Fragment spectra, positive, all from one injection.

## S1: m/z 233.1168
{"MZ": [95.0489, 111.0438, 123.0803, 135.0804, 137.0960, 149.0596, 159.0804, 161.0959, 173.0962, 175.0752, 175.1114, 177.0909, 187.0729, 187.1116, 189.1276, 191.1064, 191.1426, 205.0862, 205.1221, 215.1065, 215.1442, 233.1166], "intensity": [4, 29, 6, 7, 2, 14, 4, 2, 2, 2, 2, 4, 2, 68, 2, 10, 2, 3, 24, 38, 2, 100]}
Ion C14H17O3+, likely [M+H]+ of C14H16O3; structure open. (p = 0.70). Retention time: 5.6 min.
Fragment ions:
- 95.0489 C6H7O+
- 111.0438 C6H7O2+
- 123.0803 C8H11O+
- 135.0804 C9H11O+
- 149.0596 C9H9O2+
- 159.0804 C11H11O+
- 177.0909 C11H13O2+
- 187.1116 C13H15O+
- 191.1064 C12H15O2+
- 205.0862 C12H13O3+
- 205.1221 C13H17O2+
- 215.1065 C14H15O2+
- 233.1166 C14H17O3+ (precursor)

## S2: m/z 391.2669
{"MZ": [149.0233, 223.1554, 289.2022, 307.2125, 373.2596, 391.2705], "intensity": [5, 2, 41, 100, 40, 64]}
Ion C21H35N4O3+, likely [M+H]+ of C21H34N4O3; structure open. (p = 0.93). Retention time: 6.2 min.
Fragment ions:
- 149.0233 C8H5O3+
- 289.2022 C16H25N4O+
- 307.2125 C16H27N4O2+
- 373.2596 C21H33N4O2+
- 391.2705 C21H35N4O3+ (precursor)
Structure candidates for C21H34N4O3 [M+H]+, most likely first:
- CCCCC(=O)Nc1cc(NC(=O)CCCC)c(NC(=O)CCCC)cc1N (in silico): 0.13
- CC(C)(C)C(=O)Nc1cc(NC(=O)C(C)(C)C)c(NC(=O)C(C)(C)C)cc1N (in silico): 0.05
- none of these: 0.82

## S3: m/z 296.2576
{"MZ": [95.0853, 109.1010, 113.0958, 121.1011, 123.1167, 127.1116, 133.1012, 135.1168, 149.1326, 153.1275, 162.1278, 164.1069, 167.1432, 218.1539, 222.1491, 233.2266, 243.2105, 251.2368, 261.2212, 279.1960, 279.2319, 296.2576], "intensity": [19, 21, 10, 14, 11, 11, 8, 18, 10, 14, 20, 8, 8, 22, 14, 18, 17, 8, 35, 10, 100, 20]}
Composition C18H34NO2+; not identified further. (p = 1.00). Retention time: 6.1 min.
Fragment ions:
- 95.0853 C7H11+
- 109.1010 C8H13+
- 113.0958 C7H13O+
- 121.1011 C9H13+
- 123.1167 C9H15+
- 127.1116 C8H15O+
- 133.1012 C10H13+
- 135.1168 C10H15+
- 149.1326 C11H17+
- 153.1275 C10H17O+
- 162.1278 C11H16N+
- 167.1432 C11H19O+
- 233.2266 C17H29+
- 243.2105 C18H27+
- 251.2368 C17H31O+
- 261.2212 C18H29O+
- 279.2319 C18H31O2+
- 296.2576 C18H34NO2+ (precursor)

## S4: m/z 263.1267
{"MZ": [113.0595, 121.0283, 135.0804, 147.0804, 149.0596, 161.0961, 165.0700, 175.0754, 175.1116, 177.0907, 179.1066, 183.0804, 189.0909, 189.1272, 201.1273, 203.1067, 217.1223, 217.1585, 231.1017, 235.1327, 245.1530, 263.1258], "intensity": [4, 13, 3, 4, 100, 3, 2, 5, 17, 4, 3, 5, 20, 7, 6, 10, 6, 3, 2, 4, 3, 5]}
Composition C15H19O4+; not identified further. (p = 1.00). Retention time: 6.6 min.
Fragment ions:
- 121.0283 C7H5O2+
- 149.0596 C9H9O2+
- 175.0754 C11H11O2+
- 175.1116 C12H15O+
- 183.0804 C13H11O+
- 189.0909 C12H13O2+
- 189.1272 C13H17O+
- 201.1273 C14H17O+
- 203.1067 C13H15O2+
- 217.1223 C14H17O2+
- 263.1258 C15H19O4+ (precursor)

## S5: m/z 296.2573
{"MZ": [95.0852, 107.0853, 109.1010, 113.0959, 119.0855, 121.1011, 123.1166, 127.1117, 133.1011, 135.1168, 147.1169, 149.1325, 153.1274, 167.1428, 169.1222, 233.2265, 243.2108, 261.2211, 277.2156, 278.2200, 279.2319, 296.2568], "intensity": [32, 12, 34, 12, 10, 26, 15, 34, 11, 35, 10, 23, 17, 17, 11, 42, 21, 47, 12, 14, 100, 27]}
Composition C18H34NO2+; not identified further. (p = 1.00). Retention time: 7.4 min.
Fragment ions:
- 95.0852 C7H11+
- 107.0853 C8H11+
- 109.1010 C8H13+
- 113.0959 C7H13O+
- 119.0855 C9H11+
- 121.1011 C9H13+
- 123.1166 C9H15+
- 127.1117 C8H15O+
- 133.1011 C10H13+
- 135.1168 C10H15+
- 147.1169 C11H15+
- 149.1325 C11H17+
- 153.1274 C10H17O+
- 167.1428 C11H19O+
- 169.1222 C10H17O2+
- 233.2265 C17H29+
- 243.2108 C18H27+
- 261.2211 C18H29O+
- 279.2319 C18H31O2+
- 296.2568 C18H34NO2+ (precursor)

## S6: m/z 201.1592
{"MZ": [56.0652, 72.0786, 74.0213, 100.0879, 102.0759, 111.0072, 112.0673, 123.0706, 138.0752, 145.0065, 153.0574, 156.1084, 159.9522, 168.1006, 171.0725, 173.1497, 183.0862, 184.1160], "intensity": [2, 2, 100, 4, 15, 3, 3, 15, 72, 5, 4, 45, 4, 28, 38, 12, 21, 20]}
No annotation. Retention time: 3.9 min.

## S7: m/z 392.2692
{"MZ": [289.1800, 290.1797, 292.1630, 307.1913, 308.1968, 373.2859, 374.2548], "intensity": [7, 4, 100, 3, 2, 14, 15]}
Unknown. Retention time: 6.1 min.

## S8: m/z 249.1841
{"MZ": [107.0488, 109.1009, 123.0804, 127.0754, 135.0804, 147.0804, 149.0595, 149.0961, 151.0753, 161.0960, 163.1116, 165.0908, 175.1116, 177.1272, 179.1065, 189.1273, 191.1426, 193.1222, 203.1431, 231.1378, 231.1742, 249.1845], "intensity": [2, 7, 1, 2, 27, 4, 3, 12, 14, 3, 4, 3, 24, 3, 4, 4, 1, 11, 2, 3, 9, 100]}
Composition C16H25O2+; not identified further. (p = 1.00). Retention time: 8.9 min.
Fragment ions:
- 107.0488 C7H7O+
- 109.1009 C8H13+
- 123.0804 C8H11O+
- 127.0754 C7H11O2+
- 135.0804 C9H11O+
- 147.0804 C10H11O+
- 149.0595 C9H9O2+
- 149.0961 C10H13O+
- 151.0753 C9H11O2+
- 161.0960 C11H13O+
- 163.1116 C11H15O+
- 165.0908 C10H13O2+
- 175.1116 C12H15O+
- 177.1272 C12H17O+
- 179.1065 C11H15O2+
- 189.1273 C13H17O+
- 191.1426 C13H19O+
- 193.1222 C12H17O2+
- 203.1431 C14H19O+
- 231.1742 C16H23O+
- 249.1845 C16H25O2+ (precursor)

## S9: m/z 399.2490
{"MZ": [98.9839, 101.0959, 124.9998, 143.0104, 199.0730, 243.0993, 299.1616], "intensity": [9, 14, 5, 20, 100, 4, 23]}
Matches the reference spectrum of Tri(butoxyethyl)phosphate. Formula C18H39O7P, ion [M+H]+, structure CCCCOCCOP(=O)(OCCOCCCC)OCCOCCCC. Belongs to Organic acids and derivatives / Organic phosphoric acids and derivatives. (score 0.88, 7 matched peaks). Retention time: 14.2 min.
Fragment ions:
- 98.9839 H4O4P+
- 101.0959 C6H13O+
- 124.9998 C2H6O4P+
- 143.0104 C2H8O5P+
- 199.0730 C6H16O5P+
- 243.0993 C8H20O6P+
- 299.1616 C12H28O6P+

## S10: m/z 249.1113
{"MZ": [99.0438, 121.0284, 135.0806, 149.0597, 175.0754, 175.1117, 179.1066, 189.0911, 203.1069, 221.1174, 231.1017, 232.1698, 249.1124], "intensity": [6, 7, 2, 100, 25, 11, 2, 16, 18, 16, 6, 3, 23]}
Composition C14H17O4+; not identified further. (p = 1.00). Retention time: 5.9 min.
Fragment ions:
- 99.0438 C5H7O2+
- 121.0284 C7H5O2+
- 149.0597 C9H9O2+
- 175.0754 C11H11O2+
- 175.1117 C12H15O+
- 189.0911 C12H13O2+
- 203.1069 C13H15O2+
- 221.1174 C13H17O3+
- 231.1017 C14H15O3+
- 249.1124 C14H17O4+ (precursor)

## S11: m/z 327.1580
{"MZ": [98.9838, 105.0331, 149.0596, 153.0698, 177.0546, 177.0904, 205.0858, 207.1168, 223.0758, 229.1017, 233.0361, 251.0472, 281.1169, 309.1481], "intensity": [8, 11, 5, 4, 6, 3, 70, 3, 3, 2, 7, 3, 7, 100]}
Composition C20H23O4+; not identified further. (p = 1.00). Retention time: 10.9 min.
Fragment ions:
- 105.0331 C7H5O+
- 149.0596 C9H9O2+
- 177.0546 C10H9O3+
- 205.0858 C12H13O3+
- 281.1169 C18H17O3+
- 309.1481 C20H21O3+

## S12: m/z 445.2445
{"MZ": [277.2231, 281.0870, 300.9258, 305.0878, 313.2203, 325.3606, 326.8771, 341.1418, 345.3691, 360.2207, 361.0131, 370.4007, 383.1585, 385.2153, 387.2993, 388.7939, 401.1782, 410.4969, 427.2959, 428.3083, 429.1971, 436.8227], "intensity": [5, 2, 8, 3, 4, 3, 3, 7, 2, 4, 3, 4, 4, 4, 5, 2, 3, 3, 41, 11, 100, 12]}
No confident match or formula. Retention time: 10.3 min.

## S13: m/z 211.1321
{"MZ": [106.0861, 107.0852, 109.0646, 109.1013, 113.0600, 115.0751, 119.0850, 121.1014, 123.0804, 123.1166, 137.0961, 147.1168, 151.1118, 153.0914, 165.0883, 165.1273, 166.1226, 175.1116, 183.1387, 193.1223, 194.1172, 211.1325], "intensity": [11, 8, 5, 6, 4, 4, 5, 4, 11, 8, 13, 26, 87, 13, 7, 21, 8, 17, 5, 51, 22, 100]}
Composition C12H19O3+; not identified further. (p = 1.00). Retention time: 4.9 min.
Fragment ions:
- 107.0852 C8H11+
- 109.0646 C7H9O+
- 109.1013 C8H13+
- 113.0600 C6H9O2+
- 115.0751 C6H11O2+
- 119.0850 C9H11+
- 121.1014 C9H13+
- 123.0804 C8H11O+
- 123.1166 C9H15+
- 137.0961 C9H13O+
- 147.1168 C11H15+
- 151.1118 C10H15O+
- 153.0914 C9H13O2+
- 165.1273 C11H17O+
- 175.1116 C12H15O+
- 183.1387 C11H19O2+
- 193.1223 C12H17O2+
- 211.1325 C12H19O3+ (precursor)

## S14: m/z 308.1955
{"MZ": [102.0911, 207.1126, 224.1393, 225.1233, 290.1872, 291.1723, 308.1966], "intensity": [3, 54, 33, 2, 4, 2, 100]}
Ion C16H26N3O3+, likely [M+H]+ of C16H25N3O3; structure open. (p = 0.98). Retention time: 10.8 min.
Fragment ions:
- 102.0911 C5H12NO+
- 207.1126 C11H15N2O2+
- 224.1393 C11H18N3O2+
- 290.1872 C16H24N3O2+
- 308.1966 C16H26N3O3+ (precursor)

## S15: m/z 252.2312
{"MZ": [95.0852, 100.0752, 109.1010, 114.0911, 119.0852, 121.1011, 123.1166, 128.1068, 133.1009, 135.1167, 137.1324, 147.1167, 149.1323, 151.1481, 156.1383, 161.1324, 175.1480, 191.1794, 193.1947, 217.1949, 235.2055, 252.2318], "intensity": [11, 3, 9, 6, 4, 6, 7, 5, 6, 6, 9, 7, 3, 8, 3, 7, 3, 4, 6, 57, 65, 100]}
Composition C16H30NO+; not identified further. Class: Fatty Acyls. (p = 0.98). Retention time: 10.4 min.
Fragment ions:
- 95.0852 C7H11+
- 100.0752 C5H10NO+
- 109.1010 C8H13+
- 114.0911 C6H12NO+
- 119.0852 C9H11+
- 121.1011 C9H13+
- 123.1166 C9H15+
- 128.1068 C7H14NO+
- 133.1009 C10H13+
- 135.1167 C10H15+
- 137.1324 C10H17+
- 149.1323 C11H17+
- 151.1481 C11H19+
- 156.1383 C9H18NO+
- 175.1480 C13H19+
- 191.1794 C14H23+
- 193.1947 C14H25+
- 217.1949 C16H25+
- 235.2055 C16H27O+
- 252.2318 C16H30NO+ (precursor)

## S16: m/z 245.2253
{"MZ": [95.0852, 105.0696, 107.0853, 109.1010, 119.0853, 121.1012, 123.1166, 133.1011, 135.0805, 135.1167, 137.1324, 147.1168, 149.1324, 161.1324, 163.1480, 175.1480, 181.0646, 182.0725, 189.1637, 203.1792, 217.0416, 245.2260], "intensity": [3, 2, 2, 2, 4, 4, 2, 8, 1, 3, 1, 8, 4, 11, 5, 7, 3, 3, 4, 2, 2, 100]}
Composition C18H29+; not identified further. (p = 1.00). Retention time: 14.1 min.
Fragment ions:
- 95.0852 C7H11+
- 105.0696 C8H9+
- 107.0853 C8H11+
- 109.1010 C8H13+
- 119.0853 C9H11+
- 121.1012 C9H13+
- 123.1166 C9H15+
- 133.1011 C10H13+
- 135.1167 C10H15+
- 137.1324 C10H17+
- 147.1168 C11H15+
- 149.1324 C11H17+
- 161.1324 C12H17+
- 163.1480 C12H19+
- 175.1480 C13H19+
- 189.1637 C14H21+
- 203.1792 C15H23+
- 245.2260 C18H29+ (precursor)
Structure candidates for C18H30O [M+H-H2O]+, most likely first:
- octadeca-7,9,12,15-tetraen-6-ol, CCC=CCC=CCC=CC=CC(O)CCCCC: 0.06
- octadeca-6,10,12,15-tetraen-9-ol, CCC=CCC=CC=CC(O)CC=CCCCCC: 0.06
- octadeca-4,6,9,12-tetraen-3-ol, CCCCCC=CCC=CCC=CC=CC(O)CC: 0.04
- none of these: 0.84

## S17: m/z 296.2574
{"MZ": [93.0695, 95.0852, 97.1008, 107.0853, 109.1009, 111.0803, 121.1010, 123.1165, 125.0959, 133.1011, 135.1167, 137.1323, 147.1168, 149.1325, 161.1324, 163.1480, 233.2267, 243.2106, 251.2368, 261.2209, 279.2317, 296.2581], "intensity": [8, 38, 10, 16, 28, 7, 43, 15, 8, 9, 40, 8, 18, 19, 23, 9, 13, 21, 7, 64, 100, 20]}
Composition C18H34NO2+; not identified further. (p = 0.99). Retention time: 10.6 min.
Fragment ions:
- 93.0695 C7H9+
- 95.0852 C7H11+
- 97.1008 C7H13+
- 107.0853 C8H11+
- 109.1009 C8H13+
- 111.0803 C7H11O+
- 121.1010 C9H13+
- 123.1165 C9H15+
- 125.0959 C8H13O+
- 133.1011 C10H13+
- 135.1167 C10H15+
- 137.1323 C10H17+
- 147.1168 C11H15+
- 149.1325 C11H17+
- 161.1324 C12H17+
- 163.1480 C12H19+
- 233.2267 C17H29+
- 243.2106 C18H27+
- 251.2368 C17H31O+
- 261.2209 C18H29O+
- 279.2317 C18H31O2+
- 296.2581 C18H34NO2+ (precursor)

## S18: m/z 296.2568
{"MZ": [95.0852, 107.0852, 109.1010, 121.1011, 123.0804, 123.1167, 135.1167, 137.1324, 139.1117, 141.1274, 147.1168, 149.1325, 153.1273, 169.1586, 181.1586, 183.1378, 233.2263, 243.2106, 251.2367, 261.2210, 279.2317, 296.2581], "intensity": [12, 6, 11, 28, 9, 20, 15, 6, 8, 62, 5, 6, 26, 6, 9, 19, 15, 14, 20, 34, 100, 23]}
Composition C18H34NO2+; not identified further. (p = 1.00). Retention time: 14.0 min.
Fragment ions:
- 95.0852 C7H11+
- 107.0852 C8H11+
- 109.1010 C8H13+
- 121.1011 C9H13+
- 123.0804 C8H11O+
- 123.1167 C9H15+
- 135.1167 C10H15+
- 137.1324 C10H17+
- 139.1117 C9H15O+
- 141.1274 C9H17O+
- 147.1168 C11H15+
- 149.1325 C11H17+
- 153.1273 C10H17O+
- 169.1586 C11H21O+
- 181.1586 C12H21O+
- 183.1378 C11H19O2+
- 233.2263 C17H29+
- 243.2106 C18H27+
- 251.2367 C17H31O+
- 261.2210 C18H29O+
- 279.2317 C18H31O2+
- 296.2581 C18H34NO2+ (precursor)

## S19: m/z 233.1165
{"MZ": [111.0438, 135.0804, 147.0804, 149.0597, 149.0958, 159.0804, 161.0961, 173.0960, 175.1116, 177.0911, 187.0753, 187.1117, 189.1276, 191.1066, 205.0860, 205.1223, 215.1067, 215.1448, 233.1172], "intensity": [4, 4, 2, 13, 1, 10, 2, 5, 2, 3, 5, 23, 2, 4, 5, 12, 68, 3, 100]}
Composition C14H17O3+; not identified further. (p = 0.99). Retention time: 6.7 min.
Fragment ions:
- 111.0438 C6H7O2+
- 135.0804 C9H11O+
- 149.0597 C9H9O2+
- 159.0804 C11H11O+
- 173.0960 C12H13O+
- 177.0911 C11H13O2+
- 187.0753 C12H11O2+
- 187.1117 C13H15O+
- 191.1066 C12H15O2+
- 205.0860 C12H13O3+
- 205.1223 C13H17O2+
- 215.1067 C14H15O2+
- 233.1172 C14H17O3+ (precursor)

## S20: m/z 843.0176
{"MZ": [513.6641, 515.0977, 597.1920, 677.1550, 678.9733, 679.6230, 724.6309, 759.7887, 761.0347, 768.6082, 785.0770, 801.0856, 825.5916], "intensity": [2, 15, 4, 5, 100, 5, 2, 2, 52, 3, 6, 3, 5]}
No confident match or formula. Retention time: 3.3 min.

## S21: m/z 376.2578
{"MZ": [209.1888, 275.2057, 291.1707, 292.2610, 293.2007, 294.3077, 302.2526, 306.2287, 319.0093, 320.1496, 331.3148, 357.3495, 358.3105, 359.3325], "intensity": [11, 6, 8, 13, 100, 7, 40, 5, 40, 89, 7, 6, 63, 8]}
Not annotated. Retention time: 10.1 min.

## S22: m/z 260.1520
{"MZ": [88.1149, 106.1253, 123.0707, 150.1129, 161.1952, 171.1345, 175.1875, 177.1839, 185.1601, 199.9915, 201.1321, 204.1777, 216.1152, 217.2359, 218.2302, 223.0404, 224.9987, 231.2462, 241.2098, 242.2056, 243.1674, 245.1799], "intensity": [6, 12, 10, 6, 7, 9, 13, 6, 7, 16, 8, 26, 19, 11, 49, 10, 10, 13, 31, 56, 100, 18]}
Unknown. Retention time: 8.4 min.

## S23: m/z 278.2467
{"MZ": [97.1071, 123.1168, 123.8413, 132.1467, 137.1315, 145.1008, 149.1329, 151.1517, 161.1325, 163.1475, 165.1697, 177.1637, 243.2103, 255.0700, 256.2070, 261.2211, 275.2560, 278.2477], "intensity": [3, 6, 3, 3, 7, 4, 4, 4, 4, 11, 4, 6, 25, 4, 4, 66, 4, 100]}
Composition C18H32NO+; not identified further. (p = 0.99). Retention time: 14.6 min.
Fragment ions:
- 123.1168 C9H15+
- 137.1315 C10H17+
- 145.1008 C11H13+
- 149.1329 C11H17+
- 161.1325 C12H17+
- 163.1475 C12H19+
- 177.1637 C13H21+
- 243.2103 C18H27+
- 261.2211 C18H29O+
- 278.2477 C18H32NO+ (precursor)

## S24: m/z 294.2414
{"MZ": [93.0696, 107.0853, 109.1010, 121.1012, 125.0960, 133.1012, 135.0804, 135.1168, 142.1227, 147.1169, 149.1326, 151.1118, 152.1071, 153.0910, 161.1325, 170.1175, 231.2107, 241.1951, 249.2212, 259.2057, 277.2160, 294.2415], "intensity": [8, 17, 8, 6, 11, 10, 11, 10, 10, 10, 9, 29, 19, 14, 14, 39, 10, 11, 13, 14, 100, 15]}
Composition C18H32NO2+; not identified further. Class: Fatty Acyls. (p = 0.98). Retention time: 12.6 min.
Fragment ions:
- 93.0696 C7H9+
- 107.0853 C8H11+
- 109.1010 C8H13+
- 121.1012 C9H13+
- 125.0960 C8H13O+
- 133.1012 C10H13+
- 135.0804 C9H11O+
- 135.1168 C10H15+
- 142.1227 C8H16NO+
- 147.1169 C11H15+
- 149.1326 C11H17+
- 151.1118 C10H15O+
- 152.1071 C9H14NO+
- 153.0910 C9H13O2+
- 161.1325 C12H17+
- 170.1175 C9H16NO2+
- 231.2107 C17H27+
- 241.1951 C18H25+
- 249.2212 C17H29O+
- 259.2057 C18H27O+
- 277.2160 C18H29O2+
- 294.2415 C18H32NO2+ (precursor)

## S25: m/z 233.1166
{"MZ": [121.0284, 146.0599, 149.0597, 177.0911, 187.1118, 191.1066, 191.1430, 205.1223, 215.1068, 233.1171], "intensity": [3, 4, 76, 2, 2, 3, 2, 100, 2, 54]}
Composition C14H17O3+; not identified further. Class: Organooxygen compounds. (p = 1.00). Retention time: 4.5 min.
Fragment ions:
- 149.0597 C9H9O2+
- 205.1223 C13H17O2+
- 233.1171 C14H17O3+ (precursor)

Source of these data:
Source: Homo sapiens
Acquired on: LTQ Orbitrap Velos
Time: 7 hours
Material: Calu-3 2B4 cells
Method: lipidomics, positive mode
Treatment: icMERS-CoV infection
Dataset: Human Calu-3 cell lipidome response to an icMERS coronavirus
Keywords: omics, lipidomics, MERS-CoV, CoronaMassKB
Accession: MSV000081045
